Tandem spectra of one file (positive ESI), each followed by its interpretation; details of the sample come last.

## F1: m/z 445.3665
139.0750|13% C8H11O2+
165.0531|3%
165.0910|4% C10H13O2+
193.0852|4% C11H13O3+
289.2887|8% C21H37+
307.2998|13% C21H39O+
413.2666|5%
417.3730|7% C28H49O2+ (loss of CO)
427.3563|7% C29H47O2+ (loss of H2O)
445.3673|100% precursor
Result: Composition C29H49O3+; not identified further. RT = 5.1 min

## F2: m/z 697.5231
458.4216|6%
514.4587|18% C32H61NNaO2+
524.3707|5%
638.4504|30% C34H66NNaO6P+ (loss of C3H9N)
656.1734|2%
697.5253|100% precursor
Result: [M+Na]+ of SM 32:1;O2, C37H75N2O6P. RT = 5.2 min

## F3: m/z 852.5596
184.0724|13%
575.5018|45% C37H67O4+
822.5005|27%
824.5743|7%
835.5270|5%
842.5891|100%
852.5516|28% precursor
Result: [M+NH4]+ of PI 34:2, C43H79O13P (rule-based lipid annotation). RT = 5.3 min

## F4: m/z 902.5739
339.2891|5% C21H39O3+
625.5184|100%
858.5724|7%
885.5473|15% C47H82O13P+ (loss of NH3)
902.5732|17% precursor
Result: Likely formula C47H81O13P ([M+NH4]+, ion C47H85NO13P+). RT = 5.3 min

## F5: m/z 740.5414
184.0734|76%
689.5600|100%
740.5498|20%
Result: Unknown. RT = 5.5 min

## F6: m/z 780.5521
184.0730|16% C5H15NO4P+
528.4720|1%
593.4553|3% C32H66O7P+
652.4648|1%
711.5386|3%
717.4497|3%
776.2324|1%
776.5175|13%
780.5536|100% precursor
Result: Fragments are those of a phosphatidylcholine. Mass fits PC 36:5, C44H78NO8P, as [M+H]+. RT = 5.6 min

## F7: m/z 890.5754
184.0729|19%
613.5184|47% C40H69O4+
780.5515|100%
873.5435|7%
890.5772|11% precursor
Result: Fragments are those of a phosphatidylinositol. Mass fits PI 37:4, C46H81O13P, as [M+NH4]+. Sum composition; the individual chains are not resolved. RT = 5.6 min

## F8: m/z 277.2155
179.1062|17% C11H15O2+ (loss of C7H14)
235.1686|100% C15H23O2+ (loss of C3H6)
277.2156|38% precursor
Result: Likely formula C18H28O2 ([M+H]+, ion C18H29O2+). RT = 5.6 min

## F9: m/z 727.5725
184.0725|55% C5H15NO4P+
719.5684|67%
727.5729|100% precursor
Result: SM 36:3;O2, C41H79N2O6P, [M+H]+; sphingomyelin by its class-specific fragments. RT = 5.6 min

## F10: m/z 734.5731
184.0721|17%
282.2805|6% C18H36NO+
536.5046|7% C34H66NO3+
554.5143|42% C34H68NO4+
572.5231|100% C34H70NO5+
616.1701|7%
621.3084|5%
703.5697|31%
734.5715|75% precursor
Result: C40H79NO10, [M+H]+: HexCer 34:0;O4 or an isomer (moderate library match). RT = 5.7 min

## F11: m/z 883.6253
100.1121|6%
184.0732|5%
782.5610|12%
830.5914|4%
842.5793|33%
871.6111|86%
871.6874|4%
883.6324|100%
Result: Unassigned. RT = 5.7 min

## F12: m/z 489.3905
131.0852|7% C10H11+
137.0949|4%
149.0947|6%
165.0898|5%
177.0905|21% C11H13O2+
191.1416|5%
373.3102|4% C25H41O2+
383.3660|4% C28H47+
429.3704|90% C29H49O2+ (loss of C2H4O2)
489.3922|100% precursor
Result: Composition C31H53O4+; not identified further. RT = 5.8 min

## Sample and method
Run type: pooled QC
Data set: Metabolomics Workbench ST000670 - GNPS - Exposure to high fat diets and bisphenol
